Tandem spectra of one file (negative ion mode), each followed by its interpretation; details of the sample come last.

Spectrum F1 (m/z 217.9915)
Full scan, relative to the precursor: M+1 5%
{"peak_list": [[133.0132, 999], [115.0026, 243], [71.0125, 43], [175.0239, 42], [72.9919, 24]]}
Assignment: Unknown. It comes off at 7.7 min. Collision energy 30.

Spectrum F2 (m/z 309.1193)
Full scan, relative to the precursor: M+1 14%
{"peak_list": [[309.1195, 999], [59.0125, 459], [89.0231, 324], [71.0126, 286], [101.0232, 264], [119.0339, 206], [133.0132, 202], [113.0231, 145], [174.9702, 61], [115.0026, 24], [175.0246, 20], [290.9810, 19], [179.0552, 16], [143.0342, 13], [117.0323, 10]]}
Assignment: The ion is C12H21O9-. It comes off at 7.7 min. Collision energy 30.
Peak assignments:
59.0125 = C2H3O2-
71.0126 = C3H3O2-
89.0231 = C3H5O3-
101.0232 = C4H5O3-
113.0231 = C5H5O3- (C7H16O6 lost)
115.0026 = C4H3O4- (C8H18O5 lost)
119.0339 = C4H7O4- (C8H14O5 lost)
133.0132 = C4H5O5- (C8H16O4 lost)
175.0246 = C6H7O6- (C6H14O3 lost)
309.1195 = C12H21O9- (precursor)

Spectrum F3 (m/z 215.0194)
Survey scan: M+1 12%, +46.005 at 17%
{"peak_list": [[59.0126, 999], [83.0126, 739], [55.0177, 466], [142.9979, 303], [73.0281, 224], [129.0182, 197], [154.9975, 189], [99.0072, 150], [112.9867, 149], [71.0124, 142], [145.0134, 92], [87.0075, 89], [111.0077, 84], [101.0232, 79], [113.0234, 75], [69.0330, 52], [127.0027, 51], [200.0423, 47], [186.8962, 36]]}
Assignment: The ion is C8H7O7-. It comes off at 7.7 min. Collision energy 30.
Peak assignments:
55.0177 = C3H3O- (C5H4O6 lost)
59.0126 = C2H3O2- (C6H4O5 lost)
69.0330 = C4H5O- (C4H2O6 lost)
71.0124 = C3H3O2- (C5H4O5 lost)
83.0126 = C4H3O2- (C4H4O5 lost)
87.0075 = C3H3O3- (C5H4O4 lost)
99.0072 = C4H3O3- (C4H4O4 lost)
101.0232 = C4H5O3- (C4H2O4 lost)
111.0077 = C5H3O3- (C3H4O4 lost)
112.9867 = C4HO4- (C4H6O3 lost)
113.0234 = C5H5O3- (C3H2O4 lost)
127.0027 = C5H3O4- (C3H4O3 lost)
129.0182 = C5H5O4- (C3H2O3 lost)
142.9979 = C5H3O5- (C3H4O2 lost)
145.0134 = C5H5O5- (C3H2O2 lost)

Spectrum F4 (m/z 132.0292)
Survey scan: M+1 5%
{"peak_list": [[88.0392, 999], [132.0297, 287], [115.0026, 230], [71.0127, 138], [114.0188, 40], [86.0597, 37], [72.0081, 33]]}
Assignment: The ion is C4H6NO4-. It comes off at 7.8 min. Collision energy 30.
Peak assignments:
71.0127 = C3H3O2- (CH3NO2 lost)
88.0392 = C3H6NO2- (CO2 lost)
115.0026 = C4H3O4- (NH3 lost)
132.0297 = C4H6NO4- (precursor)

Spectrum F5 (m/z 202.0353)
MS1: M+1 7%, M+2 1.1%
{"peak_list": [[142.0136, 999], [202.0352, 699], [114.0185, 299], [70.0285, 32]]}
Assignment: Best ion formula, uncertain: C7H8NO6-. It comes off at 7.8 min. Collision energy 30.
Peak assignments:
114.0185 = C4H4NO3- (C3H4O3 lost)
142.0136 = C5H4NO4- (C2H4O2 lost)
202.0352 = C7H8NO6- (precursor)

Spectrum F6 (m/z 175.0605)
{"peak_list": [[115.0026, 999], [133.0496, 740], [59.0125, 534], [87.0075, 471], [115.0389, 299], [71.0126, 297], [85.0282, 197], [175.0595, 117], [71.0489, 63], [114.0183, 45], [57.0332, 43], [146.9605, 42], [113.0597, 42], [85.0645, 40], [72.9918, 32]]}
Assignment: The ion is C7H11O5-. It comes off at 7.8 min. Collision energy 30.
Peak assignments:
57.0332 = C3H5O- (C4H6O4 lost)
59.0125 = C2H3O2- (C5H8O3 lost)
71.0126 = C3H3O2- (C4H8O3 lost)
71.0489 = C4H7O- (C3H4O4 lost)
85.0282 = C4H5O2- (C3H6O3 lost)
85.0645 = C5H9O- (C2H2O4 lost)
87.0075 = C3H3O3- (C4H8O2 lost)
113.0597 = C6H9O2- (CH2O3 lost)
115.0026 = C4H3O4- (C3H8O lost)
115.0389 = C5H7O3- (C2H4O2 lost)
133.0496 = C5H9O4- (C2H2O lost)
175.0595 = C7H11O5- (precursor)

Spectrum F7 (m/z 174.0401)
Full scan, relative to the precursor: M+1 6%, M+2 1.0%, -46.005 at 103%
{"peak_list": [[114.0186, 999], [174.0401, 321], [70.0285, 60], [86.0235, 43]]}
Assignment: The ion is C6H8NO5-. It comes off at 7.9 min. Collision energy 30.
Peak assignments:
70.0285 = C3H4NO- (C3H4O4 lost)
86.0235 = C3H4NO2- (C3H4O3 lost)
114.0186 = C4H4NO3- (C2H4O2 lost)
174.0401 = C6H8NO5- (precursor)

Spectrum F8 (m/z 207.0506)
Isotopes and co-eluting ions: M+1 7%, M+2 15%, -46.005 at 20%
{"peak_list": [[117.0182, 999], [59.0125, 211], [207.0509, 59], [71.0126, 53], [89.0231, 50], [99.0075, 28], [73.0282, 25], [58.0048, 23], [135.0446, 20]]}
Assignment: The ion is C7H11O7-. It comes off at 8.0 min. Collision energy 30.
Peak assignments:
59.0125 = C2H3O2- (C5H8O5 lost)
71.0126 = C3H3O2- (C4H8O5 lost)
89.0231 = C3H5O3- (C4H6O4 lost)
117.0182 = C4H5O4- (C3H6O3 lost)
207.0509 = C7H11O7- (precursor)

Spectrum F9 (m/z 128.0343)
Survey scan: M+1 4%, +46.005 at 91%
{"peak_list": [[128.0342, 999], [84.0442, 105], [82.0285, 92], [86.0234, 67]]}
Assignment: The ion is C5H6NO3-. It comes off at 8.0 min. Collision energy 30.
Peak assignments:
82.0285 = C4H4NO- (CH2O2 lost)
84.0442 = C4H6NO- (CO2 lost)
86.0234 = C3H4NO2- (C2H2O lost)
128.0342 = C5H6NO3- (precursor)

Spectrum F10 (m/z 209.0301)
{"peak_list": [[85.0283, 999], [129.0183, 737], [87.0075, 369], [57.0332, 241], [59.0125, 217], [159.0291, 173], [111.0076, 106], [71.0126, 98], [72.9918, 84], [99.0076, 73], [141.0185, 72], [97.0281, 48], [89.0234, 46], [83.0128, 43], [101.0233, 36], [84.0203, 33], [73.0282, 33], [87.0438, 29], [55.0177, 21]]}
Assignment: The ion is C6H9O8-. It comes off at 8.0 min. Collision energy 30.
Peak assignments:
57.0332 = C3H5O- (C3H4O7 lost)
59.0125 = C2H3O2- (C4H6O6 lost)
71.0126 = C3H3O2- (C3H6O6 lost)
72.9918 = C2HO3- (C4H8O5 lost)
83.0128 = C4H3O2- (C2H6O6 lost)
85.0283 = C4H5O2- (C2H4O6 lost)
87.0075 = C3H3O3- (C3H6O5 lost)
89.0234 = C3H5O3- (C3H4O5 lost)
97.0281 = C5H5O2- (CH4O6 lost)
99.0076 = C4H3O3- (C2H6O5 lost)
111.0076 = C5H3O3- (CH6O5 lost)
129.0183 = C5H5O4- (CH4O4 lost)

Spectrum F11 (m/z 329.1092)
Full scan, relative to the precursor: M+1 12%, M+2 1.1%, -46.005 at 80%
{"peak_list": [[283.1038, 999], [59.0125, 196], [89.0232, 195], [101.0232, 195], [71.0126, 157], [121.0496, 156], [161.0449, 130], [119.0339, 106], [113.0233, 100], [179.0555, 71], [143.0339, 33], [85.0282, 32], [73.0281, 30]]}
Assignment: The ion is C11H21O11-. It comes off at 8.0 min. Collision energy 30.
Peak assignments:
59.0125 = C2H3O2-
71.0126 = C3H3O2-
89.0232 = C3H5O3-
101.0232 = C4H5O3-
113.0233 = C5H5O3-
119.0339 = C4H7O4-
121.0496 = C4H9O4-
161.0449 = C6H9O5- (C5H12O6 lost)
179.0555 = C6H11O6- (C5H10O5 lost)
283.1038 = C10H19O9- (CH2O2 lost)

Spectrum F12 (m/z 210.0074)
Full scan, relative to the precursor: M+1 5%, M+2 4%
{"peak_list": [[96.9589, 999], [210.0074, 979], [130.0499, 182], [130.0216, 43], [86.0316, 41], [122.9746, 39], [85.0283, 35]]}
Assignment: C5H8NO6S-; most likely C5H9NO6S as [M-H]-. No structure assigned. It comes off at 8.1 min. Collision energy 30.
Peak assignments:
96.9589 = HO4S- (C5H7NO2 lost)
130.0499 = C5H8NO3- (SO3 lost)
210.0074 = C5H8NO6S- (precursor)

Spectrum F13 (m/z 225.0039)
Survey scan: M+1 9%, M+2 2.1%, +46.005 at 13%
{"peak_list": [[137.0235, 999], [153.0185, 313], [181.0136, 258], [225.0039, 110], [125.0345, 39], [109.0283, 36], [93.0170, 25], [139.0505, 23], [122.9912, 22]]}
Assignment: C9H5O7-; most likely C9H6O7 as [M-H]-. No structure assigned. It comes off at 8.1 min. Collision energy 30.
Ranked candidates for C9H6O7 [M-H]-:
O=C(O)c1cc(O)c(O)c(=O)cc1C(=O)O (in silico) (9%)
2,4-dihydroxy-5-oxalobenzoic acid, O=C(O)C(=O)c1cc(C(=O)O)c(O)cc1O (5%)
5-hydroxybenzene-1,2,3-tricarboxylic acid, O=C(O)c1cc(O)cc(C(=O)O)c1C(=O)O (3%)
not listed (83%)
Peak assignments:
137.0235 = C7H5O3- (C2O4 lost)
153.0185 = C7H5O4- (C2O3 lost)
181.0136 = C8H5O5- (CO2 lost)
225.0039 = C9H5O7- (precursor)

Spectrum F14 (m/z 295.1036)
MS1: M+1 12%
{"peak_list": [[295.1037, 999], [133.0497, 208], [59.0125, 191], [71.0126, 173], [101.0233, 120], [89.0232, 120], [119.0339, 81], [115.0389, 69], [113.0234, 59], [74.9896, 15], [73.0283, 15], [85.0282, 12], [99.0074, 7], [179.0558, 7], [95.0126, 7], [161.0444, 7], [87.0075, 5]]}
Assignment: C11H19O9-; most likely C11H20O9 as [M-H]-. No structure assigned. It comes off at 8.1 min. Collision energy 30.
Peak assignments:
59.0125 = C2H3O2-
71.0126 = C3H3O2-
73.0283 = C3H5O2-
85.0282 = C4H5O2-
89.0232 = C3H5O3-
101.0233 = C4H5O3- (C7H14O6 lost)
113.0234 = C5H5O3- (C6H14O6 lost)
115.0389 = C5H7O3- (C6H12O6 lost)
119.0339 = C4H7O4- (C7H12O5 lost)
133.0497 = C5H9O4- (C6H10O5 lost)
295.1037 = C11H19O9- (precursor)

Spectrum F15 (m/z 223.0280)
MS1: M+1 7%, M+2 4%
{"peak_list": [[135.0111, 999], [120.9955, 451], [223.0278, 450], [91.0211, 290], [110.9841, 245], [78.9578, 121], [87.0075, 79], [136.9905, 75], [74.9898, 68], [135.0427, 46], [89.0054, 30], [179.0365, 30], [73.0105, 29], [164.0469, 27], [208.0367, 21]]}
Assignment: C7H11O6S-; most likely C7H12O6S as [M-H]-. No structure assigned. It comes off at 8.1 min. Collision energy 30.
Ranked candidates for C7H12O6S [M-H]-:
O=C(O)C(O)CCSCC(O)C(=O)O (in silico) (16%)
CC(O)(CSCC(O)C(=O)O)C(=O)O (in silico) (3%)
not listed (81%)
Peak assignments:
74.9898 = C2H3OS- (C5H8O5 lost)
87.0075 = C3H3O3- (C4H8O3S lost)
91.0211 = C3H7OS- (C4H4O5 lost)
120.9955 = C3H5O3S- (C4H6O3 lost)
135.0111 = C4H7O3S- (C3H4O3 lost)
136.9905 = C3H5O4S- (C4H6O2 lost)
223.0278 = C7H11O6S- (precursor)

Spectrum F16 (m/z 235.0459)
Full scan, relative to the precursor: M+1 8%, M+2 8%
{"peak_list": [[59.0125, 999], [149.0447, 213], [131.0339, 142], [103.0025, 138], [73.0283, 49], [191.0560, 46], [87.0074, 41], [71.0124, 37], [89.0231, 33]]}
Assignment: C8H11O8-; most likely C8H12O8 as [M-H]-. No structure assigned. It comes off at 8.2 min. Collision energy 30.
Peak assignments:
59.0125 = C2H3O2- (C6H8O6 lost)
73.0283 = C3H5O2- (C5H6O6 lost)
87.0074 = C3H3O3- (C5H8O5 lost)
103.0025 = C3H3O4- (C5H8O4 lost)
131.0339 = C5H7O4- (C3H4O4 lost)
149.0447 = C5H9O5- (C3H2O3 lost)
191.0560 = C7H11O6- (CO2 lost)

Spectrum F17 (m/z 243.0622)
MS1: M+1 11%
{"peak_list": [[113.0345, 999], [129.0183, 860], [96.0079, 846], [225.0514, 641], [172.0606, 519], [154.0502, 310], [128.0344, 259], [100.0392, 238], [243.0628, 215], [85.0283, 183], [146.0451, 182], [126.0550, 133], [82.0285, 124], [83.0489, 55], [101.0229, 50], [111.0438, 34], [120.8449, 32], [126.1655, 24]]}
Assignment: C9H11N2O6-; most likely C9H12N2O6 as [M-H]-. No structure assigned. It comes off at 8.2 min. Collision energy 30.
Peak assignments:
82.0285 = C4H4NO- (C5H7NO5 lost)
83.0489 = C5H7O- (C4H4N2O5 lost)
85.0283 = C4H5O2- (C5H6N2O4 lost)
96.0079 = C4H2NO2- (C5H9NO4 lost)
100.0392 = C4H6NO2- (C5H5NO4 lost)
101.0229 = C4H5O3- (C5H6N2O3 lost)
113.0345 = C4H5N2O2- (C5H6O4 lost)
126.0550 = C6H8NO2- (C3H3NO4 lost)
128.0344 = C5H6NO3- (C4H5NO3 lost)
129.0183 = C5H5O4- (C4H6N2O2 lost)
146.0451 = C5H8NO4- (C4H3NO2 lost)
154.0502 = C7H8NO3- (C2H3NO3 lost)
172.0606 = C7H10NO4- (C2HNO2 lost)
225.0514 = C9H9N2O5- (H2O lost)
243.0628 = C9H11N2O6- (precursor)

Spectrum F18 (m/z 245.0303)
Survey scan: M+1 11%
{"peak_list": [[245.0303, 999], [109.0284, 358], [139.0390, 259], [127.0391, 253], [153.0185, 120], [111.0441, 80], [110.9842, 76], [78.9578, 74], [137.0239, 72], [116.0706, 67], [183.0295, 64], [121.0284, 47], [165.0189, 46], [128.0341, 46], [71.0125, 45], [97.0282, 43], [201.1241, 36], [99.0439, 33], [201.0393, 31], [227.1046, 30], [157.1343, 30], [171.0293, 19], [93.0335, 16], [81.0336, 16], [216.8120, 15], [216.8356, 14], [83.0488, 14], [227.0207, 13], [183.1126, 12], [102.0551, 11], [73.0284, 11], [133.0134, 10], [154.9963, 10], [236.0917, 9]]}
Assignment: C9H9O8-; most likely C9H10O8 as [M-H]-. No structure assigned. It comes off at 8.2 min. Collision energy 30.
Peak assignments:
71.0125 = C3H3O2- (C6H6O6 lost)
81.0336 = C5H5O- (C4H4O7 lost)
93.0335 = C6H5O- (C3H4O7 lost)
97.0282 = C5H5O2- (C4H4O6 lost)
99.0439 = C5H7O2- (C4H2O6 lost)
109.0284 = C6H5O2- (C3H4O6 lost)
111.0441 = C6H7O2- (C3H2O6 lost)
121.0284 = C7H5O2- (C2H4O6 lost)
127.0391 = C6H7O3- (C3H2O5 lost)
137.0239 = C7H5O3- (C2H4O5 lost)
139.0390 = C7H7O3- (C2H2O5 lost)
153.0185 = C7H5O4- (C2H4O4 lost)
165.0189 = C8H5O4- (CH4O4 lost)
171.0293 = C7H7O5- (C2H2O3 lost)
183.0295 = C8H7O5- (CH2O3 lost)
201.0393 = C8H9O6- (CO2 lost)
245.0303 = C9H9O8- (precursor)

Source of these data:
Organism or sample type: Arabidopsis thaliana
MS platform: Thermo Q Exactive HF hybrid Orbitrap
Preparation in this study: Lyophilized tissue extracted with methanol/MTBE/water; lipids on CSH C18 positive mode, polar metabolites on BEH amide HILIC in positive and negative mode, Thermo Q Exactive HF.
Material: plant tissue
Method: HILIC amide, negative mode
Study: Arabidopsis Nit1 knockout metabolomics
Accession: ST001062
